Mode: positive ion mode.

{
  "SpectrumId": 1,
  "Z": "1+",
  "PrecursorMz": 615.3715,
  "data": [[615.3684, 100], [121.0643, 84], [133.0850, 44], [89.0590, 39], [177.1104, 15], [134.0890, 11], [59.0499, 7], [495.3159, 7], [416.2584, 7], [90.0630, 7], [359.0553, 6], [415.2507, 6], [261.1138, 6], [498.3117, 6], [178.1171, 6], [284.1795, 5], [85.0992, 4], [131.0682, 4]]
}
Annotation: Not annotated. Eluted at 16.3 min.

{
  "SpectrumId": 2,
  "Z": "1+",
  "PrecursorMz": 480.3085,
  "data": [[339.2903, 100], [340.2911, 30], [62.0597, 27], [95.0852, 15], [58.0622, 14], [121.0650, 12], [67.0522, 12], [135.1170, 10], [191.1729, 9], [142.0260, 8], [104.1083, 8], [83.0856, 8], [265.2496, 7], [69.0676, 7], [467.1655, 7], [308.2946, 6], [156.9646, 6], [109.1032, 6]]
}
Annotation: lysophosphatidylethanolamine; LPE 18:1; C23H46NO7P; [M+H]+. Eluted at 18.3 min.
Peak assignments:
- 62.0597: C2H8NO+
- 83.0856: C6H11+
- 95.0852: C7H11+
- 121.0650: C8H9O+
- 135.1170: C10H15+
- 142.0260: C2H9NO4P+
- 308.2946: C20H38NO+ (C3H9O6P lost)
- 339.2903: C21H39O3+ (C2H8NO4P lost)

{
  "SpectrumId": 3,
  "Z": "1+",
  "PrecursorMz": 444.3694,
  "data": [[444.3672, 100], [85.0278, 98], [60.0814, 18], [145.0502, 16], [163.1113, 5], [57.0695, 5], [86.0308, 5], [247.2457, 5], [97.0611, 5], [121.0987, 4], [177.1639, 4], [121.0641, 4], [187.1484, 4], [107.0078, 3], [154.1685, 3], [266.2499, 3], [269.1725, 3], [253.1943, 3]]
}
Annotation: CAR 18:0;O, C25H49NO5, [M+H]+; acylcarnitine by its class-specific fragments. Eluted at 15.4 min.
Peak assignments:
- 57.0695: C4H9+
- 60.0814: C3H10N+
- 85.0278: C4H5O2+
- 121.0641: C8H9O+
- 145.0502: C6H9O4+
- 163.1113: C11H15O+
- 177.1639: C13H21+
- 444.3672: precursor

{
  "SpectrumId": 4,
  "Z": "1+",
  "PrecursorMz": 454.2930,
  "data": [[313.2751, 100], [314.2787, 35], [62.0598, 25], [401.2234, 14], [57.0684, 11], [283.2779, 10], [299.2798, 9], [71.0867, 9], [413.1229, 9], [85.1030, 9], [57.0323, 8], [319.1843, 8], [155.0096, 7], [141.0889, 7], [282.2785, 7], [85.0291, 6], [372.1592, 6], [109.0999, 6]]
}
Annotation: LPE 16:0, C21H44NO7P, [M+H]+; lysophosphatidylethanolamine by its class-specific fragments. Eluted at 18.2 min.
Peak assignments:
- 62.0598: C2H8NO+
- 85.0291: C4H5O2+
- 155.0096: C3H8O5P+
- 282.2785: C18H36NO+ (C3H9O6P lost)

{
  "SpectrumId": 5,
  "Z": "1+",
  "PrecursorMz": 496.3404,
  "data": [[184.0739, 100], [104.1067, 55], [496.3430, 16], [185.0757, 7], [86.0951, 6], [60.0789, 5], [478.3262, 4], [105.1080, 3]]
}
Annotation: Lipid: LPC 16:0 (C24H50NO7P, [M+H]+). Eluted at 24.7 min.
Peak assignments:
- 104.1067: C5H14NO+
- 184.0739: C5H15NO4P+
- 496.3430: precursor

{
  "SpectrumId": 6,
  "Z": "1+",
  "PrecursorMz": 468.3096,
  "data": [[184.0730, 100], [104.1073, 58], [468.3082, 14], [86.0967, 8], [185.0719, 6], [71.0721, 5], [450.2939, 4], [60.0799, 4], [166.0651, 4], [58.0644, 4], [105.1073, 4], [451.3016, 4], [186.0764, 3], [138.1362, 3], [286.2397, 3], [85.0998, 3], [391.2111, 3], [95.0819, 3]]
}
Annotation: lysophosphatidylcholine; LPC 14:0; C22H46NO7P; [M+H]+. Eluted at 21.9 min.
Peak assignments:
- 58.0644: C3H8N+
- 60.0799: C3H10N+
- 86.0967: C5H12N+
- 104.1073: C5H14NO+
- 166.0651: C12H8N+
- 184.0730: C5H15NO4P+
- 468.3082: precursor

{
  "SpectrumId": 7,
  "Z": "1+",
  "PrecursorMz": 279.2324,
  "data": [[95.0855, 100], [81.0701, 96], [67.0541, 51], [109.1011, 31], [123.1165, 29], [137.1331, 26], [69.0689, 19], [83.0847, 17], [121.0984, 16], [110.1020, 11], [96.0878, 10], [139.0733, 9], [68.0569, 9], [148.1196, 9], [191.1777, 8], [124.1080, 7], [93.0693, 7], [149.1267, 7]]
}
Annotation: The ion is C18H31O2+. Class: Fatty Acyls. Eluted at 16.0 min.
Peak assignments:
- 67.0541: C5H7+
- 69.0689: C5H9+
- 81.0701: C6H9+ (C12H22O2 lost)
- 83.0847: C6H11+ (C12H20O2 lost)
- 93.0693: C7H9+ (C11H22O2 lost)
- 95.0855: C7H11+ (C11H20O2 lost)
- 109.1011: C8H13+ (C10H18O2 lost)
- 123.1165: C9H15+ (C9H16O2 lost)
- 137.1331: C10H17+ (C8H14O2 lost)

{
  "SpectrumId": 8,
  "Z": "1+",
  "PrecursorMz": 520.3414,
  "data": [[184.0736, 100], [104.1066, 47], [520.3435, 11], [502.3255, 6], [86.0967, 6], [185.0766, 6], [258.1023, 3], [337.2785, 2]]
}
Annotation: lysophosphatidylcholine; LPC 18:2; C26H50NO7P; [M+H]+. Eluted at 24.1 min.
Peak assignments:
- 86.0967: C5H12N+
- 104.1066: C5H14NO+
- 184.0736: C5H15NO4P+
- 520.3435: precursor

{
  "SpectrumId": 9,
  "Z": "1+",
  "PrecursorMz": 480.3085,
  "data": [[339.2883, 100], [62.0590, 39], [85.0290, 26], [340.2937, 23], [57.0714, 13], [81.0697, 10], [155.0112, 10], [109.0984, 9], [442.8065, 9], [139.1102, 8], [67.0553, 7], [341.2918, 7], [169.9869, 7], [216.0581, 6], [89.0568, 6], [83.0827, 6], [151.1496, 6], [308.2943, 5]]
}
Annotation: Fragments are those of a lysophosphatidylethanolamine. Mass fits LPE 18:1, C23H46NO7P, as [M+H]+. Eluted at 18.8 min.
Peak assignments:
- 62.0590: C2H8NO+
- 81.0697: C6H9+
- 85.0290: C4H5O2+
- 155.0112: C3H8O5P+
- 308.2943: C20H38NO+ (C3H9O6P lost)
- 339.2883: C21H39O3+ (C2H8NO4P lost)

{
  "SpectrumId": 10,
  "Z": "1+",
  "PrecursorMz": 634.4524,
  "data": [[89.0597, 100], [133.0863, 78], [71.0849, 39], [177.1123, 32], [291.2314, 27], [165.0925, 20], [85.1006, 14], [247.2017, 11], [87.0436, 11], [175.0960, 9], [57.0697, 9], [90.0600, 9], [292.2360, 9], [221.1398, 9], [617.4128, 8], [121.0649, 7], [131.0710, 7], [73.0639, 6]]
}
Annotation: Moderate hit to Nonoxynol-9, CCCCCCCCCc1ccc(OCCOCCOCCOCCOCCOCCOCCOCCOCCO)cc1; C33H60O10 as [M+NH4]+. The formula is firmer than the structure. Eluted at 15.5 min.
Peak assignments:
- 57.0697: C4H9+
- 71.0849: C5H11+
- 85.1006: C6H13+
- 87.0436: C4H7O2+
- 89.0597: C4H9O2+
- 121.0649: C8H9O+
- 131.0710: C6H11O3+
- 133.0863: C6H13O3+
- 175.0960: C8H15O4+
- 177.1123: C8H17O4+
- 291.2314: C19H31O2+

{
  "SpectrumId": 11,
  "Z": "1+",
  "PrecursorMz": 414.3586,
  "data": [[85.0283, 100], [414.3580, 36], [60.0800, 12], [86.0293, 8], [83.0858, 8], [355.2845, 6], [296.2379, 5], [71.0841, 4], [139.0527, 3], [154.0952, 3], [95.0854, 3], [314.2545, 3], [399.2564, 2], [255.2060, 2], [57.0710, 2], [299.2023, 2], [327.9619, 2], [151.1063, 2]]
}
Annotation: [M+H]+ of CAR 17:0, C24H47NO4 (rule-based lipid annotation). Eluted at 15.8 min.
Peak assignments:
- 60.0800: C3H10N+
- 83.0858: C6H11+
- 85.0283: C4H5O2+
- 355.2845: C21H39O4+ (C3H9N lost)
- 414.3580: precursor

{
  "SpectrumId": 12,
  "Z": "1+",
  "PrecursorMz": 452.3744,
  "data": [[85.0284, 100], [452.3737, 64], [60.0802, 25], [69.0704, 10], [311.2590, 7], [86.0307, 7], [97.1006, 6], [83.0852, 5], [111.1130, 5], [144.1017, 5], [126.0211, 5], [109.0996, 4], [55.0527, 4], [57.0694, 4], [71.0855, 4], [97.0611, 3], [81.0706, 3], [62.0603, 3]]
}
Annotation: The ion is C27H50NO4+. Eluted at 15.8 min.
Peak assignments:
- 60.0802: C3H10N+
- 69.0704: C5H9+
- 83.0852: C6H11+
- 85.0284: C4H5O2+
- 97.1006: C7H13+
- 144.1017: C7H14NO2+
- 311.2590: C19H35O3+ (C8H15NO lost)
- 452.3737: precursor

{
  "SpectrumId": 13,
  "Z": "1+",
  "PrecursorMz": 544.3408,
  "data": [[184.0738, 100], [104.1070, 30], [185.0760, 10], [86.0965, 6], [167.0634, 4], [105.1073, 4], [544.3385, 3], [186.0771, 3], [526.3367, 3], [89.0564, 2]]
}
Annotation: lysophosphatidylcholine; LPC 20:4; C28H50NO7P; [M+H]+. Eluted at 21.4 min.
Peak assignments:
- 86.0965: C5H12N+
- 104.1070: C5H14NO+
- 184.0738: C5H15NO4P+
- 544.3385: precursor

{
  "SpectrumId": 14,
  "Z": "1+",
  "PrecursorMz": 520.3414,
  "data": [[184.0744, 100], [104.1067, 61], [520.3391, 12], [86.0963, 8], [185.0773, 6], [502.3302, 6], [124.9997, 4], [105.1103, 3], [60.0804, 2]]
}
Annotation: LPC 18:2, C26H50NO7P, [M+H]+; lysophosphatidylcholine by its class-specific fragments. Eluted at 23.6 min.
Peak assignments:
- 86.0963: C5H12N+
- 104.1067: C5H14NO+
- 502.3302: C26H49NO6P+ (H2O lost)
- 520.3391: precursor

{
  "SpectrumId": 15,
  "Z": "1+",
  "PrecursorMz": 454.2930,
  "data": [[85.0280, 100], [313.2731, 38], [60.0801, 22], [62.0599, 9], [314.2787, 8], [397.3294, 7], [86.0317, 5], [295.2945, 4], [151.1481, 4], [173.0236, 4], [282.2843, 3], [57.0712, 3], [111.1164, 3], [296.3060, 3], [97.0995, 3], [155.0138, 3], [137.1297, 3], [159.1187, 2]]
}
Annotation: [M+H]+ of LPE 16:0, C21H44NO7P (rule-based lipid annotation). Eluted at 18.7 min.
Peak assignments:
- 62.0599: C2H8NO+
- 85.0280: C4H5O2+
- 313.2731: C19H37O3+ (C2H8NO4P lost)

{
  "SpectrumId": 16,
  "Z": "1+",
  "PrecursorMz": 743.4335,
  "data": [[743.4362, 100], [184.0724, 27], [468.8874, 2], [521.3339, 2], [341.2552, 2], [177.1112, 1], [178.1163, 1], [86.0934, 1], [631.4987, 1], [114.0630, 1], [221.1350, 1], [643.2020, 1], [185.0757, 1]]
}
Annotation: No confident match or formula. Eluted at 15.5 min.

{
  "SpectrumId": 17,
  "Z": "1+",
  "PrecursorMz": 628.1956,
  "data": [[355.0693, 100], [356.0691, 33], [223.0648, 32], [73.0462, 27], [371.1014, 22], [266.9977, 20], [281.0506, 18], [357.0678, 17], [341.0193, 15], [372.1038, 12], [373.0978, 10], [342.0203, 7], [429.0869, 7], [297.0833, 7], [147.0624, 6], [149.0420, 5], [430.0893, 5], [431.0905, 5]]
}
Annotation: Not annotated. Eluted at 18.3 min.

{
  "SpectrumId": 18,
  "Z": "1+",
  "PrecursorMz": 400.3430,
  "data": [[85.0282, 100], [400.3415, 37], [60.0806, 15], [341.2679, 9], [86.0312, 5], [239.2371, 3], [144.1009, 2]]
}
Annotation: The ion is C23H46NO4+. Class: Fatty Acyls. Eluted at 15.8 min.
Peak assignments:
- 60.0806: C3H10N+
- 85.0282: C4H5O2+
- 341.2679: C20H37O4+ (C3H9N lost)
- 400.3415: precursor

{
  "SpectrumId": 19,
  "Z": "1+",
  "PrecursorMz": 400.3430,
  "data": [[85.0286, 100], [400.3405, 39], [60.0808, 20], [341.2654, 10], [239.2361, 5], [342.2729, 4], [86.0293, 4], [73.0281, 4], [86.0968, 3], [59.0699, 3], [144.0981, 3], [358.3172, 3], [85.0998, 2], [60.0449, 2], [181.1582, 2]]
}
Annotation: The ion is C23H46NO4+. Class: Fatty Acyls. Eluted at 16.3 min.
Peak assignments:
- 60.0808: C3H10N+
- 73.0281: C3H5O2+
- 85.0286: C4H5O2+
- 239.2361: C16H31O+ (C7H15NO3 lost)
- 400.3405: precursor

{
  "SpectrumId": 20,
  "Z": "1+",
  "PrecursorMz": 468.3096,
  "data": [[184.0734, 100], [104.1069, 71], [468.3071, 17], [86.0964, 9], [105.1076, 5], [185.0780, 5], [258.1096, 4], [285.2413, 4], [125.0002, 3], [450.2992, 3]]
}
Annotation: [M+H]+ of LPC 14:0, C22H46NO7P (rule-based lipid annotation). Eluted at 22.5 min.
Peak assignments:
- 86.0964: C5H12N+
- 104.1069: C5H14NO+
- 184.0734: C5H15NO4P+
- 258.1096: C8H21NO6P+
- 285.2413: C17H33O3+ (C5H14NO4P lost)
- 468.3071: precursor

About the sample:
Mass spectrometer: 6545 Q-TOF LC/MS
Preparation in this study: 5 million A549 cells extracted with cold methanol/water, lyophilized, redissolved in acetonitrile/water; Agilent 1290 UHPLC with Poroshell 120 SB-C18 column, Agilent 6545 Q-TOF.
Sample: run type: pooled QC
Title: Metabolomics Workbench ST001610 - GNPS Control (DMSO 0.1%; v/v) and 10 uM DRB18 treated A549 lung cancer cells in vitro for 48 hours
